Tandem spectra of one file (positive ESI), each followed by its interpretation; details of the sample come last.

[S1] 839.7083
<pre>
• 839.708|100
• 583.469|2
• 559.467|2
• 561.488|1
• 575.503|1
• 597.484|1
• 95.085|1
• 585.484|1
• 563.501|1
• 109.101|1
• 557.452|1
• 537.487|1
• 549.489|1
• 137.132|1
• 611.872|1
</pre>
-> Likely formula C52H96O6 ([M+Na]+, ion C52H96NaO6+). Class: Glycerolipids. Retention 12.3 min. CE 35.
Annotated peaks: 95.085: C7H11+ | 109.101: C8H13+ | 137.132: C10H17+ | 537.487: C34H65O4+ | 549.489: C35H65O4+ | 557.452: C34H62NaO4+ | 559.467: C34H64NaO4+ | 561.488: C36H65O4+ | 575.503: C37H67O4+ | 583.469: C36H64NaO4+ | 585.484: C36H66NaO4+ | 597.484: C37H66NaO4+ | 839.708: C52H96NaO6+ precursor

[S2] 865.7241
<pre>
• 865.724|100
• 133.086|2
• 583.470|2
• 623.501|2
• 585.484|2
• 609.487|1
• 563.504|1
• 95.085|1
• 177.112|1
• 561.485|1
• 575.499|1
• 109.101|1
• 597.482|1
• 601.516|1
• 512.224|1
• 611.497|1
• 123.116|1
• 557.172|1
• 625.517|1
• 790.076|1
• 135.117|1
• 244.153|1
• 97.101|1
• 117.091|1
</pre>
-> Likely formula C54H98O6 ([M+Na]+, ion C54H98NaO6+). Class: Glycerolipids. Retention 12.3 min. CE 35.
Annotated peaks: 95.085: C7H11+ | 97.101: C7H13+ | 109.101: C8H13+ | 117.091: C6H13O2+ | 123.116: C9H15+ | 135.117: C10H15+ | 563.504: C36H67O4+ | 575.499: C35H68NaO4+ | 597.482: C37H66NaO4+ | 623.501: C39H68NaO4+ | 865.724: C54H98NaO6+ precursor

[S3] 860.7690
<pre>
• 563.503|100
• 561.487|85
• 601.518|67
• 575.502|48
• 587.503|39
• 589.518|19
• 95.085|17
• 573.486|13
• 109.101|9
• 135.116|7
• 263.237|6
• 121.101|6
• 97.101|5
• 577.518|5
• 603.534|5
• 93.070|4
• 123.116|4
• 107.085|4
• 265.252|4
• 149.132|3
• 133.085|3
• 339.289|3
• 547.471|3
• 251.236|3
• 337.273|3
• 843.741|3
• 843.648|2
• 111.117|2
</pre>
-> [M+NH4]+ of TG 51:3, C54H98O6 (rule-based lipid annotation). Only the total of carbons and double bonds is known. Retention 12.3 min. CE 35.
Annotated peaks: 93.070: C7H9+ | 95.085: C7H11+ | 97.101: C7H13+ | 109.101: C8H13+ | 121.101: C9H13+ | 123.116: C9H15+ | 135.116: C10H15+ | 263.237: C18H31O+ | 561.487: C36H65O4+ | 563.503: C36H67O4+ | 573.486: C37H65O4+ | 575.502: C37H67O4+ | 577.518: C37H69O4+ | 587.503: C38H67O4+ | 589.518: C38H69O4+ | 601.518: C39H69O4+ | 603.534: C39H71O4+

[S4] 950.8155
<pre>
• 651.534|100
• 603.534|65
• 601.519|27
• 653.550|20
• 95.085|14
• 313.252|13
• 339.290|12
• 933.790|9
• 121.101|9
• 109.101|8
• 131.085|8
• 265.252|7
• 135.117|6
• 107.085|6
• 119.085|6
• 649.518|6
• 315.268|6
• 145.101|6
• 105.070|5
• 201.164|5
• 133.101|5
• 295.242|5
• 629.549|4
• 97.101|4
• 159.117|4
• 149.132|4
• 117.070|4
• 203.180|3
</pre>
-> triacylglycerol; TG 58:7; C61H104O6; [M+NH4]+. Sum composition; the individual chains are not resolved. Retention 12.3 min. CE 35.
Annotated peaks: 95.085: C7H11+ | 105.070: C8H9+ | 107.085: C8H11+ | 109.101: C8H13+ | 119.085: C9H11+ | 121.101: C9H13+ | 131.085: C10H11+ | 135.117: C10H15+ | 145.101: C11H13+ | 201.164: C15H21+ | 265.252: C18H33O+ | 295.242: C22H31+ | 313.252: C22H33O+ | 315.268: C22H35O+ | 339.290: C21H39O3+ | 601.519: C39H69O4+ | 603.534: C39H71O4+ | 629.549: C41H73O4+ | 649.518: C43H69O4+ | 651.534: C43H71O4+ | 653.550: C43H73O4+ | 933.790: C61H105O6+ loss of NH3

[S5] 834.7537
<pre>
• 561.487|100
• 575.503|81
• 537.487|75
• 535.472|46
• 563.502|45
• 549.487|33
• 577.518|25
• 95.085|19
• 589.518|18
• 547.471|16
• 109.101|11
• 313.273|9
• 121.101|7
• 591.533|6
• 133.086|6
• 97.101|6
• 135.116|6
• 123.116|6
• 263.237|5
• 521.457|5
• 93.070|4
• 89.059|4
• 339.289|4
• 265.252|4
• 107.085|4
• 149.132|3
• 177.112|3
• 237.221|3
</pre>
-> Level 3: TG 49:2 | C52H96O6 | [M+NH4]+. Retention 12.3 min. CE 35.
Annotated peaks: 93.070: C7H9+ | 95.085: C7H11+ | 97.101: C7H13+ | 109.101: C8H13+ | 121.101: C9H13+ | 123.116: C9H15+ | 135.116: C10H15+ | 263.237: C18H31O+ | 265.252: C18H33O+ | 313.273: C19H37O3+ | 339.289: C21H39O3+ | 521.457: C33H61O4+ | 535.472: C34H63O4+ | 537.487: C34H65O4+ | 547.471: C35H63O4+ | 549.487: C35H65O4+ | 561.487: C36H65O4+ | 563.502: C36H67O4+ | 575.503: C37H67O4+ | 577.518: C37H69O4+ | 589.518: C38H69O4+ | 591.533: C38H71O4+

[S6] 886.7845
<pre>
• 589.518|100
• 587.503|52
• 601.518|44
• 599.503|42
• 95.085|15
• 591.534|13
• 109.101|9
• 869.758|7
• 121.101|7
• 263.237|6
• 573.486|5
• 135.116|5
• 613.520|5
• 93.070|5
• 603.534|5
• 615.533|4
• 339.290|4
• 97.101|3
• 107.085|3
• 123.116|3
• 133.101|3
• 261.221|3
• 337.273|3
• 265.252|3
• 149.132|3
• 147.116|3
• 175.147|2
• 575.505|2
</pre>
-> [M+NH4]+ of TG 53:4, C56H100O6 (rule-based lipid annotation). Only the total of carbons and double bonds is known. Retention 12.3 min. CE 35.
Annotated peaks: 93.070: C7H9+ | 95.085: C7H11+ | 109.101: C8H13+ | 121.101: C9H13+ | 135.116: C10H15+ | 263.237: C18H31O+ | 573.486: C37H65O4+ | 587.503: C38H67O4+ | 589.518: C38H69O4+ | 591.534: C38H71O4+ | 599.503: C39H67O4+ | 601.518: C39H69O4+ | 603.534: C39H71O4+ | 613.520: C40H69O4+ | 615.533: C40H71O4+ | 869.758: C56H101O6+ loss of NH3

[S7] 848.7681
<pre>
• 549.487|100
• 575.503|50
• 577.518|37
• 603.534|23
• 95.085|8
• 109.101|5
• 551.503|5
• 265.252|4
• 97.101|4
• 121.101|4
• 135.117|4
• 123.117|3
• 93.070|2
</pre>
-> [M+NH4]+ of TG 50:2, C53H98O6 (rule-based lipid annotation). Only the total of carbons and double bonds is known. Retention 12.3 min. CE 35.
Annotated peaks: 95.085: C7H11+ | 109.101: C8H13+ | 265.252: C18H33O+ | 549.487: C35H65O4+ | 551.503: C35H67O4+ | 575.503: C37H67O4+ | 577.518: C37H69O4+ | 603.534: C39H71O4+

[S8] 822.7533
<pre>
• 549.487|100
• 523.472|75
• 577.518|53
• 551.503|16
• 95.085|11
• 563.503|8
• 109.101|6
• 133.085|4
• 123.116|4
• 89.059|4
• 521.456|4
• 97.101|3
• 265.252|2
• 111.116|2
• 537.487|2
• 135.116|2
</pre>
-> Level 3: TG 48:1 | C51H96O6 | [M+NH4]+. Only the total of carbons and double bonds is known. Retention 12.3 min. CE 35.
Annotated peaks: 95.085: C7H11+ | 109.101: C8H13+ | 123.116: C9H15+ | 523.472: C33H63O4+ | 549.487: C35H65O4+ | 551.503: C35H67O4+ | 563.503: C36H67O4+ | 577.518: C37H69O4+

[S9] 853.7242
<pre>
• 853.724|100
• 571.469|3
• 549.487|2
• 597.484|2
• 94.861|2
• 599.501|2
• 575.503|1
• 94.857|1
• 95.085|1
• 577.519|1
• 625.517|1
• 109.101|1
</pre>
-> Likely formula C53H98O6 ([M+Na]+, ion C53H98NaO6+). Class: Glycerolipids. Retention 12.3 min. CE 35.
Annotated peaks: 95.085: C7H11+ | 109.101: C8H13+ | 549.487: C35H65O4+ | 575.503: C37H67O4+ | 577.519: C37H69O4+ | 597.484: C37H66NaO4+ | 625.517: C39H70NaO4+ | 853.724: C53H98NaO6+ precursor

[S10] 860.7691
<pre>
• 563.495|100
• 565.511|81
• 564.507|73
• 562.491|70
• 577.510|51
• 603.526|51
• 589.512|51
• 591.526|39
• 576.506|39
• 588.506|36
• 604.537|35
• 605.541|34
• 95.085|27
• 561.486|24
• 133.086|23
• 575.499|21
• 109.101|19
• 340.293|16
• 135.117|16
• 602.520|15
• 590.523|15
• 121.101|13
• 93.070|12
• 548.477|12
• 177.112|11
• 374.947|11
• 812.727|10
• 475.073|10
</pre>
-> Level 3: TG 51:3 | C54H98O6 | [M+NH4]+. Only the total of carbons and double bonds is known. Retention 12.3 min. CE 35.
Annotated peaks: 93.070: C7H9+ | 95.085: C7H11+ | 109.101: C8H13+ | 121.101: C9H13+ | 135.117: C10H15+ | 548.477: C35H64O4+• | 561.486: C36H65O4+ | 812.727: C53H96O5+•

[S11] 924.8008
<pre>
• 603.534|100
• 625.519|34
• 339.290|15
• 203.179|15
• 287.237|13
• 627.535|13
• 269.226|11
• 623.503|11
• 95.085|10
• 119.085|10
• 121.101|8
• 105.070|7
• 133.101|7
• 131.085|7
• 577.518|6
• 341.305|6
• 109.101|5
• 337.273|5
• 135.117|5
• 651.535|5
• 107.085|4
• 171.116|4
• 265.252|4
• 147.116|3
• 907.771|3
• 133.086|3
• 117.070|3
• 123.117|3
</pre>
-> Likely formula C59H102O6 ([M+NH4]+, ion C59H106NO6+). Retention 12.4 min. CE 35.
Annotated peaks: 95.085: C7H11+ | 105.070: C8H9+ | 109.101: C8H13+ | 119.085: C9H11+ | 121.101: C9H13+ | 131.085: C10H11+ | 135.117: C10H15+ | 203.179: C15H23+ | 269.226: C20H29+ | 287.237: C20H31O+ | 337.273: C21H37O3+ | 339.290: C21H39O3+ | 341.305: C21H41O3+ | 577.518: C37H69O4+ | 603.534: C39H71O4+ | 623.503: C41H67O4+ | 625.519: C41H69O4+ | 627.535: C41H71O4+ | 651.535: C43H71O4+

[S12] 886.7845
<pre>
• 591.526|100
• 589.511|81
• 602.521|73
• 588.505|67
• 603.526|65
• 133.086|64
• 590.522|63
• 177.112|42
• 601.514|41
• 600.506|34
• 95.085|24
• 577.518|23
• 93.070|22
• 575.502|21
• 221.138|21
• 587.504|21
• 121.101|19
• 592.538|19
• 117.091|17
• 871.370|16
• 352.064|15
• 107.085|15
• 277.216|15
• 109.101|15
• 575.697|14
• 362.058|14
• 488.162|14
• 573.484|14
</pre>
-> triacylglycerol; TG 53:4; C56H100O6; [M+NH4]+. Sum composition; the individual chains are not resolved. Retention 12.4 min. CE 35.
Annotated peaks: 93.070: C7H9+ | 95.085: C7H11+ | 107.085: C8H11+ | 109.101: C8H13+ | 117.091: C6H13O2+ | 121.101: C9H13+ | 277.216: C18H29O2+ | 573.484: C37H65O4+ | 575.502: C37H67O4+ | 577.518: C37H69O4+ | 587.504: C38H67O4+

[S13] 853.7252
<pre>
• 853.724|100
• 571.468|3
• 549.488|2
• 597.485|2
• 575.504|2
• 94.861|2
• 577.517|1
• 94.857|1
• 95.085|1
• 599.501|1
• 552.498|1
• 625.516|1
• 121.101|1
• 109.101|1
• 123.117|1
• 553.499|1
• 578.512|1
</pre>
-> Likely formula C53H98O6 ([M+Na]+, ion C53H98NaO6+). Retention 12.4 min. CE 35.
Annotated peaks: 95.085: C7H11+ | 109.101: C8H13+ | 121.101: C9H13+ | 123.117: C9H15+ | 549.488: C35H65O4+ | 575.504: C37H67O4+ | 597.485: C37H66NaO4+ | 625.516: C39H70NaO4+ | 853.724: C53H98NaO6+ precursor

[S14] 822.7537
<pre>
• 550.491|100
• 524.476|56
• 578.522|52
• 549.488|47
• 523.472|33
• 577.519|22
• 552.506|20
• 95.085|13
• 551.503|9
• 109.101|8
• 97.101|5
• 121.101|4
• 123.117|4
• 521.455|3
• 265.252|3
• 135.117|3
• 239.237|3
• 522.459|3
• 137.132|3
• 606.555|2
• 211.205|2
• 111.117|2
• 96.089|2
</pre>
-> triacylglycerol; TG 48:1; C51H96O6; [M+NH4]+. Sum composition; the individual chains are not resolved. Retention 12.4 min. CE 35.
Annotated peaks: 95.085: C7H11+ | 97.101: C7H13+ | 109.101: C8H13+ | 121.101: C9H13+ | 523.472: C33H63O4+ | 549.488: C35H65O4+ | 551.503: C35H67O4+ | 577.519: C37H69O4+

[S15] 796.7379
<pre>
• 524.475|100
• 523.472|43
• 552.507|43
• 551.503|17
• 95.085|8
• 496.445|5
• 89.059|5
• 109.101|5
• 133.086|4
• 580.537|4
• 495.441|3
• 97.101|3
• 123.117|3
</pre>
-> triacylglycerol; TG 46:0; C49H94O6; [M+NH4]+. Sum composition; the individual chains are not resolved. Retention 12.5 min. CE 35.
Annotated peaks: 95.085: C7H11+ | 109.101: C8H13+ | 523.472: C33H63O4+ | 551.503: C35H67O4+

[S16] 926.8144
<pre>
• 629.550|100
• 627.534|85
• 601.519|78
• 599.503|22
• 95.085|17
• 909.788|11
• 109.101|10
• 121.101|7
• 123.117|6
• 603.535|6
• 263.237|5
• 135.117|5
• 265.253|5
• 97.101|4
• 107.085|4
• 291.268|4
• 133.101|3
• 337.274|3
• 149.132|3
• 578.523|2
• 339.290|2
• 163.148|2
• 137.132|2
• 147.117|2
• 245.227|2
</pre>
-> triacylglycerol; TG 56:5; C59H104O6; [M+NH4]+. Sum composition; the individual chains are not resolved. Retention 12.5 min. CE 35.
Annotated peaks: 95.085: C7H11+ | 97.101: C7H13+ | 107.085: C8H11+ | 109.101: C8H13+ | 121.101: C9H13+ | 123.117: C9H15+ | 135.117: C10H15+ | 263.237: C18H31O+ | 265.253: C18H33O+ | 599.503: C39H67O4+ | 601.519: C39H69O4+ | 603.535: C39H71O4+ | 627.534: C41H71O4+ | 629.550: C41H73O4+ | 909.788: C59H105O6+ loss of NH3

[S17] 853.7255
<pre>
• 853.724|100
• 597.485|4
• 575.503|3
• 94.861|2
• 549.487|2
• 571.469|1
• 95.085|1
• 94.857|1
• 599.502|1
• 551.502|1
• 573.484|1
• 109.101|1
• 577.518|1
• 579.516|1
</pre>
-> Likely formula C53H98O6 ([M+Na]+, ion C53H98NaO6+). Class: Glycerolipids. Retention 12.5 min. CE 35.
Annotated peaks: 95.085: C7H11+ | 109.101: C8H13+ | 549.487: C35H65O4+ | 551.502: C35H67O4+ | 573.484: C35H66NaO4+ | 575.503: C37H67O4+ | 577.518: C37H69O4+ | 597.485: C37H66NaO4+ | 853.724: C53H98NaO6+ precursor

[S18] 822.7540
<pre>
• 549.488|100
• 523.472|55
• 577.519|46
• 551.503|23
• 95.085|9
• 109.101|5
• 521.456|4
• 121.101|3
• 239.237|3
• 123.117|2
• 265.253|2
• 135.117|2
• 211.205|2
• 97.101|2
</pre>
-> Level 3: TG 48:1 | C51H96O6 | [M+NH4]+. Sum composition; the individual chains are not resolved. Retention 12.5 min. CE 35.
Annotated peaks: 95.085: C7H11+ | 109.101: C8H13+ | 523.472: C33H63O4+ | 549.488: C35H65O4+ | 551.503: C35H67O4+ | 577.519: C37H69O4+

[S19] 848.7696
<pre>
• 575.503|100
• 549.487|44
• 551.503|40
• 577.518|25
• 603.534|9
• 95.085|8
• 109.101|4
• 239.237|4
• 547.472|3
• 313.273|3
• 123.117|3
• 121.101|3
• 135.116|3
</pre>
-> Lipid: TG 50:2 (C53H98O6, [M+NH4]+). Retention 12.5 min. CE 35.
Annotated peaks: 95.085: C7H11+ | 109.101: C8H13+ | 549.487: C35H65O4+ | 551.503: C35H67O4+ | 575.503: C37H67O4+ | 577.518: C37H69O4+ | 603.534: C39H71O4+

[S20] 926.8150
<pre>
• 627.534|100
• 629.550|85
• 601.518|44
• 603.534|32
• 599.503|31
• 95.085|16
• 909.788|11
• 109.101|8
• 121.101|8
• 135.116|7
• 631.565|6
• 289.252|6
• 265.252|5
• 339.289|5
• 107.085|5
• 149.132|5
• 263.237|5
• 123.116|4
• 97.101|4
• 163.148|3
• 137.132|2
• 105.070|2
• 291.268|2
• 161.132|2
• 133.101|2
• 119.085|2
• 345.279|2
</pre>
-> [M+NH4]+ of TG 56:5, C59H104O6 (rule-based lipid annotation). Retention 12.5 min. CE 35.
Annotated peaks: 95.085: C7H11+ | 107.085: C8H11+ | 109.101: C8H13+ | 121.101: C9H13+ | 123.116: C9H15+ | 135.116: C10H15+ | 149.132: C11H17+ | 263.237: C18H31O+ | 265.252: C18H33O+ | 289.252: C20H33O+ | 339.289: C21H39O3+ | 599.503: C39H67O4+ | 601.518: C39H69O4+ | 603.534: C39H71O4+ | 627.534: C41H71O4+ | 629.550: C41H73O4+ | 631.565: C41H75O4+ | 909.788: C59H105O6+ loss of NH3

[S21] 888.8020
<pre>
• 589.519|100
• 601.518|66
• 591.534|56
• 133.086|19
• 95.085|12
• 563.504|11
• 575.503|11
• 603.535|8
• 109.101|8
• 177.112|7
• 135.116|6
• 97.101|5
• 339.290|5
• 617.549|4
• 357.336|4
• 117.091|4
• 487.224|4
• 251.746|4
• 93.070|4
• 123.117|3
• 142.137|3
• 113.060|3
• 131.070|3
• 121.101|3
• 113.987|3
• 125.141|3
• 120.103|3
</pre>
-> Lipid: TG 53:3 (C56H102O6, [M+NH4]+). Retention 12.5 min. CE 35.
Annotated peaks: 95.085: C7H11+ | 97.101: C7H13+ | 109.101: C8H13+ | 135.116: C10H15+ | 339.290: C21H39O3+ | 357.336: C22H45O3+ | 563.504: C36H67O4+ | 575.503: C37H67O4+ | 589.519: C38H69O4+ | 591.534: C38H71O4+ | 601.518: C39H69O4+ | 603.535: C39H71O4+ | 617.549: C40H73O4+

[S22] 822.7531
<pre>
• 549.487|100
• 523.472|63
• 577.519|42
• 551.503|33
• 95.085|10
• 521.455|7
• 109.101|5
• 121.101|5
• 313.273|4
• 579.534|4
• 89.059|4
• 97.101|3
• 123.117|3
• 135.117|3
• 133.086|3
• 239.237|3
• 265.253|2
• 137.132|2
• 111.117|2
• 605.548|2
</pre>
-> [M+NH4]+ of TG 48:1, C51H96O6 (rule-based lipid annotation). Retention 12.5 min. CE 35.
Annotated peaks: 95.085: C7H11+ | 109.101: C8H13+ | 121.101: C9H13+ | 313.273: C19H37O3+ | 521.455: C33H61O4+ | 523.472: C33H63O4+ | 549.487: C35H65O4+ | 551.503: C35H67O4+ | 577.519: C37H69O4+

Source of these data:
Mass spectrometer: Obitrap ID-X Tribrid
Study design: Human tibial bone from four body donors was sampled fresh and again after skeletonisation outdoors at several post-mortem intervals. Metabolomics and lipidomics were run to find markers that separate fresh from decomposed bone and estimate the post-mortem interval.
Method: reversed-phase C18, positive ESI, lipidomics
Run type: pooled QC
Sample: material: Bone
Title: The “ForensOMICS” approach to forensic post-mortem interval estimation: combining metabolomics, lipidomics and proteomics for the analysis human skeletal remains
